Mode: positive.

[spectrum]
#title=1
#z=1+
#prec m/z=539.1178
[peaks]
(377.0838 999)
(539.1166 819) = C25H24NaO12+ precursor
(359.0737 160) = C16H16NaO8+
(185.0211 148) = C9H6NaO3+
(163.0389 119) = C9H7O3+ caffeoyl acylium
(215.0530 107) = C7H12NaO6+
(197.0421 90) = C7H10NaO5+
(521.1028 81)
(337.9112 60)
(337.9459 53)
ID: Putatively Isochlorogenic acid A (C25H24O12, [M+Na]+): C1(O)C(OC(=O)C=Cc2ccc(O)c(O)c2)CC(O)(C(=O)O)CC1OC(=O)C=Cc1ccc(O)c(O)c1. Class: Organooxygen compounds. RT 5.3 min.

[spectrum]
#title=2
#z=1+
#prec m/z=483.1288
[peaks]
(147.0441 999) = C9H7O2+
(163.0389 970) = C9H7O3+
(319.0813 186) = C16H15O7+
(303.0864 168) = C16H15O6+
(483.1284 52) = C25H23O10+ precursor
ID: Ion formula C25H23O10+; adduct and structure open. RT 5.3 min.

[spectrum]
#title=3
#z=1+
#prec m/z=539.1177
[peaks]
(377.0845 999) = C16H18NaO9+
(539.1147 780) = C25H24NaO12+ precursor
(359.0746 157) = C16H16NaO8+
(185.0213 125) = C9H6NaO3+
(215.0526 123) = C7H12NaO6+
(163.0392 102) = C9H7O3+ caffeoyl acylium
(521.1055 92) = C25H22NaO11+ loss of H2O
(116.9560 47)
ID: Isochlorogenic acid A, C25H24O12, [M+Na]+, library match (level 2). SMILES O=C(C=Cc1ccc(O)c(O)c1)OC1CC(O)(C(=O)O)CC(OC(=O)C=Cc2ccc(O)c(O)c2)C1O. RT 5.3 min.

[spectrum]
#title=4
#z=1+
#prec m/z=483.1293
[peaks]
(163.0389 999) = C9H7O3+
(147.0441 944) = C9H7O2+
(303.0862 185) = C16H15O6+
(319.0813 173) = C16H15O7+
(483.1281 47) = C25H23O10+ precursor
ID: Ion formula C25H23O10+; adduct and structure open. RT 5.3 min.

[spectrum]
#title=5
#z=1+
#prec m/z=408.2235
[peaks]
(229.1434 999) = C12H21O4+
(165.1274 500) = C11H17O+
(147.1168 308) = C11H15+
(183.1380 191) = C11H19O2+
(211.1328 93) = C12H19O3+
(123.1170 77) = C9H15+
(193.1225 64) = C12H17O2+
(81.0704 53) = C6H9+
(180.0868 52) = C6H14NO5+
(85.0289 41) = C4H5O2+
(145.0499 33)
(105.0703 31)
(121.1015 30)
ID: Ion C18H34NO9+, likely [M+NH4]+ of C18H30O9; structure open. RT 5.3 min.

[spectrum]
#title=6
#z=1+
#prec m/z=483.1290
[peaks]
(163.0390 999) = C9H7O3+
(147.0440 954) = C9H7O2+
(303.0862 229) = C16H15O6+
(319.0810 167) = C16H15O7+
(483.1283 66) = C25H23O10+ precursor
ID: Ion formula C25H23O10+; adduct and structure open. RT 5.4 min.

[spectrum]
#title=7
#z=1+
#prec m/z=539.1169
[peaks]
(377.0842 999) = C16H18NaO9+
(539.1158 951) = C25H24NaO12+ precursor
(163.0384 128) = C9H7O3+ caffeoyl acylium
(359.0738 128) = C16H16NaO8+
(185.0209 94) = C9H6NaO3+
(215.0529 76) = C7H12NaO6+
(240.0307 65)
(67.0827 52)
ID: Isochlorogenic acid A, C25H24O12, [M+Na]+, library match (level 2). SMILES c1cc(O)c(O)cc1C=CC(=O)OC1CC(O)(C(=O)O)CC(OC(=O)C=Cc2ccc(O)c(O)c2)C1O. (Organic oxygen compounds / Organooxygen compounds). RT 5.4 min.

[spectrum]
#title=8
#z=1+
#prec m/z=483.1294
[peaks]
(163.0389 999) = C9H7O3+
(147.0440 894) = C9H7O2+
(303.0859 217)
(319.0811 132) = C16H15O7+
(483.1292 51) = C25H23O10+ precursor
(145.0284 22)
ID: Ion formula C25H23O10+; adduct and structure open. RT 5.4 min.

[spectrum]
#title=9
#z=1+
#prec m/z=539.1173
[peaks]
(377.0840 999) = C16H18NaO9+
(539.1173 927) = C25H24NaO12+ precursor
(359.0735 200) = C16H16NaO8+
(104.1075 151)
(185.0219 145) = C9H6NaO3+
(184.0732 130)
(215.0539 129) = C7H12NaO6+
(163.0390 96) = C9H7O3+ caffeoyl acylium
(521.1070 83) = C25H22NaO11+ loss of H2O
(94.9836 64)
(76.0536 63)
ID: Level 2: Isochlorogenic acid A | C25H24O12 | [M+Na]+ | O=C(C=Cc1ccc(O)c(O)c1)OC1CC(O)(C(=O)O)CC(OC(=O)C=Cc2ccc(O)c(O)c2)C1O. (Organic oxygen compounds > Organooxygen compounds). RT 5.4 min.

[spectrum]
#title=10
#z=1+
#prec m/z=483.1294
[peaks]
(163.0389 999) = C9H7O3+
(147.0440 883) = C9H7O2+
(303.0861 182) = C16H15O6+
(319.0810 144) = C16H15O7+
(483.1300 42) = C25H23O10+ precursor
ID: Ion formula C25H23O10+; adduct and structure open. RT 5.4 min.

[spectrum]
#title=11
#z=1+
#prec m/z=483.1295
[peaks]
(163.0389 999) = C9H7O3+
(147.0440 981) = C9H7O2+
(303.0863 219) = C16H15O6+
(319.0812 142) = C16H15O7+
(483.1272 52) = C25H23O10+ precursor
ID: Ion formula C25H23O10+; adduct and structure open. RT 5.4 min.

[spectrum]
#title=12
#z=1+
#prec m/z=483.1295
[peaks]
(163.0389 999) = C9H7O3+
(147.0440 891) = C9H7O2+
(303.0857 173)
(319.0810 156) = C16H15O7+
(483.1290 60) = C25H23O10+ precursor
(119.0492 25)
ID: Ion formula C25H23O10+; adduct and structure open. RT 5.4 min.

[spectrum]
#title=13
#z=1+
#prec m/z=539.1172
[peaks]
(377.0845 999) = C16H18NaO9+
(539.1171 701) = C25H24NaO12+ precursor
(359.0744 162) = C16H16NaO8+
(185.0210 101) = C9H6NaO3+
(215.0529 93) = C7H12NaO6+
(163.0386 78) = C9H7O3+ caffeoyl acylium
(521.1047 73)
(336.9603 62)
(179.0320 60) = C7H8NaO4+
(197.0424 57) = C7H10NaO5+
(273.0658 49)
ID: C25H24O12, seen as [M+Na]+. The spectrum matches Isochlorogenic acid A, O=C(C=Cc1ccc(O)c(O)c1)OC1CC(O)(C(=O)O)CC(OC(=O)C=Cc2ccc(O)c(O)c2)C1O (MSI level 2). Belongs to Organooxygen compounds. RT 5.4 min.

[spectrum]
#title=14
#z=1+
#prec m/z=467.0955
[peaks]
(321.0578 999) = C13H14NaO8+
(467.0946 273) = C22H20NaO10+ precursor
(169.0258 149) = C9H6NaO2+
(147.0440 126) = C9H7O2+
(305.0629 115) = C13H14NaO7+
(159.0263 113) = C4H8NaO5+
(185.0209 73) = C9H6NaO3+
(275.0510 27)
ID: Ion C22H20NaO10+, likely [M+Na]+ of C22H20O10; structure open. Likely class: Cinnamic acids and derivatives. RT 5.4 min.
Chance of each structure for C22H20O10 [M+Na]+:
- O=C(C=Cc1ccc(O)c(O)c1)OCC(O)C(OC(=O)C=Cc1ccc(O)cc1)C(=O)O (in silico) 0.18
- something else 0.82

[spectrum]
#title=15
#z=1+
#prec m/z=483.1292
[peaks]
(163.0389 999) = C9H7O3+
(147.0440 990) = C9H7O2+
(303.0862 233) = C16H15O6+
(319.0808 151)
(483.1277 48) = C25H23O10+ precursor
ID: Ion formula C25H23O10+; adduct and structure open. RT 5.4 min.

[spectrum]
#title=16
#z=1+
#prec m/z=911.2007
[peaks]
(467.0951 999) = C22H20NaO10+
(321.0579 650) = C13H14NaO8+
(381.0654 122) = C11H18NaO13+
(337.8686 88)
(147.0449 77) = C9H7O2+
(745.8853 69)
(829.8400 68)
(305.0650 59)
(315.0327 55) = C10H12NaO10+
(177.0840 53)
(154.1858 52)
ID: Ion C44H40NaO20+, likely [2M+Na]+ of C22H20O10; structure open. Likely class: Cinnamic acids and derivatives. Another ion of the same compound would help confirm this. RT 5.4 min.

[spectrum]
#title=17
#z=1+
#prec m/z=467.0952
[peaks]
(321.0578 999) = C13H14NaO8+
(467.0941 304) = C22H20NaO10+ precursor
(169.0260 142) = C9H6NaO2+
(305.0635 137) = C13H14NaO7+
(147.0439 135) = C9H7O2+
(159.0260 99) = C4H8NaO5+
(185.0206 75) = C9H6NaO3+
(303.0472 38)
(275.0537 30)
(163.0388 24)
ID: Ion C22H20NaO10+, likely [M+Na]+ of C22H20O10; structure open. Likely class: Cinnamic acids and derivatives. RT 5.5 min.
Chance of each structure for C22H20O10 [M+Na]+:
- O=C(C=Cc1ccc(O)c(O)c1)OCC(O)C(OC(=O)C=Cc1ccc(O)cc1)C(=O)O (in silico) 0.18
- something else 0.82

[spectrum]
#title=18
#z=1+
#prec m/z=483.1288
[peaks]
(163.0389 999) = C9H7O3+
(147.0440 922) = C9H7O2+
(319.0816 196) = C16H15O7+
(303.0862 191) = C16H15O6+
(250.1884 184)
(268.1985 74)
(249.1848 72)
(483.1275 58) = C25H23O10+ precursor
(286.2096 28)
(267.1950 25)
ID: Ion formula C25H23O10+; adduct and structure open. RT 5.5 min.

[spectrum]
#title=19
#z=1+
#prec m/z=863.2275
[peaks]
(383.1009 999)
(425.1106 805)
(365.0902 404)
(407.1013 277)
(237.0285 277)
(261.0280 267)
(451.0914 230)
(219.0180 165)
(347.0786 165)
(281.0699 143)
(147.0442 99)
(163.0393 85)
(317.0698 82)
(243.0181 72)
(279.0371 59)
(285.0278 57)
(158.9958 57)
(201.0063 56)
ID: No confident match or formula. RT 5.5 min.

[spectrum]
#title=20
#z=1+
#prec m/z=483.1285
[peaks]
(163.0389 999) = C9H7O3+
(147.0440 977) = C9H7O2+
(303.0859 194)
(319.0808 164)
(483.1326 50) = C25H23O10+ precursor
ID: Ion formula C25H23O10+; adduct and structure open. RT 5.5 min.

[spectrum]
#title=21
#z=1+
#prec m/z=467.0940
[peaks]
(321.0582 999) = C13H14NaO8+
(467.0956 353) = C22H20NaO10+ precursor
(305.0636 186) = C13H14NaO7+
(147.0439 180) = C9H7O2+
(169.0259 171) = C9H6NaO2+
(159.0264 161) = C4H8NaO5+
(185.0213 104) = C9H6NaO3+
(234.9897 39)
(99.8931 35)
(55.0429 33)
ID: Ion C22H20NaO10+, likely [M+Na]+ of C22H20O10; structure open. Likely class: Cinnamic acids and derivatives. RT 5.5 min.
Chance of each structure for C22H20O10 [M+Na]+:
- O=C(C=Cc1ccc(O)c(O)c1)OCC(O)C(OC(=O)C=Cc1ccc(O)cc1)C(=O)O (in silico) 0.18
- something else 0.82

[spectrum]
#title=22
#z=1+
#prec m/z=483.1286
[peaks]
(147.0439 999) = C9H7O2+
(163.0389 934) = C9H7O3+
(303.0863 196) = C16H15O6+
(319.0804 165)
(483.1291 53) = C25H23O10+ precursor
ID: Ion formula C25H23O10+; adduct and structure open. RT 5.5 min.

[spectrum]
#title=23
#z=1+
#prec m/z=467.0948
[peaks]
(321.0578 999) = C13H14NaO8+
(467.0941 244) = C22H20NaO10+ precursor
(169.0258 155) = C9H6NaO2+
(159.0265 143) = C4H8NaO5+
(147.0440 135) = C9H7O2+
(305.0634 115) = C13H14NaO7+
(185.0209 90) = C9H6NaO3+
(249.1852 56)
(163.0383 33)
ID: Ion C22H20NaO10+, likely [M+Na]+ of C22H20O10; structure open. RT 5.5 min.
Chance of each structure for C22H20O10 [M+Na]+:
- O=C(C=Cc1ccc(O)c(O)c1)OCC(O)C(OC(=O)C=Cc1ccc(O)cc1)C(=O)O (in silico) 0.18
- something else 0.82

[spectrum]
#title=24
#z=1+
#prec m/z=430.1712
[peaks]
(127.0390 999) = C6H7O3+
(145.0496 576) = C6H9O4+
(231.0498 548) = C9H11O7+
(165.0909 347) = C10H13O2+
(97.0288 342) = C5H5O2+
(85.0289 316) = C4H5O2+
(105.0186 249) = C3H5O4+
(99.0445 174) = C5H7O2+
(69.0341 151) = C4H5O+
(249.0607 108) = C9H13O8+
(81.0340 105) = C5H5O+
(109.0288 82) = C6H5O2+
(87.0082 78) = C3H3O3+
(137.0598 62) = C8H9O2+
(159.0292 50) = C6H7O5+
(71.0500 47) = C4H7O+
(133.0652 32)
(213.0398 27)
ID: Ion C19H28NO10+, likely [M+NH4]+ of C19H24O10; structure open. RT 5.5 min.
Chance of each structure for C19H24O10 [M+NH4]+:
- C=CCc1ccc(OC2OC(COC(=O)CC(=O)O)C(O)C(O)C2O)c(OC)c1 0.26
- something else 0.74

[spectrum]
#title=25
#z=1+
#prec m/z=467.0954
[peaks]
(321.0579 999) = C13H14NaO8+
(467.0951 213) = C22H20NaO10+ precursor
(159.0264 146) = C4H8NaO5+
(169.0261 130) = C9H6NaO2+
(147.0440 103) = C9H7O2+
(305.0631 101) = C13H14NaO7+
(185.0208 89) = C9H6NaO3+
ID: Ion C22H20NaO10+, likely [M+Na]+ of C22H20O10; structure open. RT 5.5 min.
Chance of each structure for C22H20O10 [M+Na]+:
- O=C(C=Cc1ccc(O)c(O)c1)OCC(O)C(OC(=O)C=Cc1ccc(O)cc1)C(=O)O (in silico) 0.18
- something else 0.82

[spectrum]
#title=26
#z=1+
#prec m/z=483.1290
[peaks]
(147.0440 999) = C9H7O2+
(163.0389 950) = C9H7O3+
(303.0859 187)
(319.0810 156) = C16H15O7+
(483.1322 38) = C25H23O10+ precursor
(237.0069 25)
(337.0231 24)
(145.0288 20)
ID: Ion formula C25H23O10+; adduct and structure open. RT 5.5 min.

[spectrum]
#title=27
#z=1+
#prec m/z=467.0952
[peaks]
(147.0440 999) = C9H7O2+
(321.0579 434) = C13H14NaO8+
(303.0860 175) = C16H15O6+
(467.0886 73)
(159.0264 64) = C4H8NaO5+
(169.0261 60) = C9H6NaO2+
(305.0634 46) = C13H14NaO7+
(185.0209 41) = C9H6NaO3+
(119.0491 20)
ID: Ion C22H20NaO10+, likely [M+Na]+ of C22H20O10; structure open. RT 5.5 min.
Chance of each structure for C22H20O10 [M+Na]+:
- O=C(C=Cc1ccc(O)c(O)c1)OCC(O)C(OC(=O)C=Cc1ccc(O)cc1)C(=O)O (in silico) 0.18
- something else 0.82

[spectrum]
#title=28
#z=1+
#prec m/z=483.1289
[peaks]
(163.0390 999) = C9H7O3+
(147.0440 999) = C9H7O2+
(303.0863 176) = C16H15O6+
(319.0818 169) = C16H15O7+
(483.1334 52) = C25H23O10+ precursor
(145.0287 25)
ID: Ion formula C25H23O10+; adduct and structure open. RT 5.5 min.

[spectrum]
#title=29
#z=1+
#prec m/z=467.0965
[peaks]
(147.0440 999) = C9H7O2+
(321.0579 300) = C13H14NaO8+
(303.0860 243) = C16H15O6+
(467.0952 89) = C22H20NaO10+ precursor
(305.0630 33)
(169.0257 24)
(159.0265 21)
ID: Ion C22H20NaO10+, likely [M+Na]+ of C22H20O10; structure open. Likely class: Cinnamic acids and derivatives. RT 5.6 min.
Chance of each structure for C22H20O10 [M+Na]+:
- O=C(C=Cc1ccc(O)c(O)c1)OCC(O)C(OC(=O)C=Cc1ccc(O)cc1)C(=O)O (in silico) 0.18
- something else 0.82

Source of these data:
Source: Prunus africana
Instrument: Orbitrap Fusion
Study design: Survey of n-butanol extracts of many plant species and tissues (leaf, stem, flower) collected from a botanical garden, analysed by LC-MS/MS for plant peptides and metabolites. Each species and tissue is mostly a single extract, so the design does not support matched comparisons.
Setting: botanical garden, adult live plants
Material: leaf
Project: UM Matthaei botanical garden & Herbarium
Tags: Plant peptides
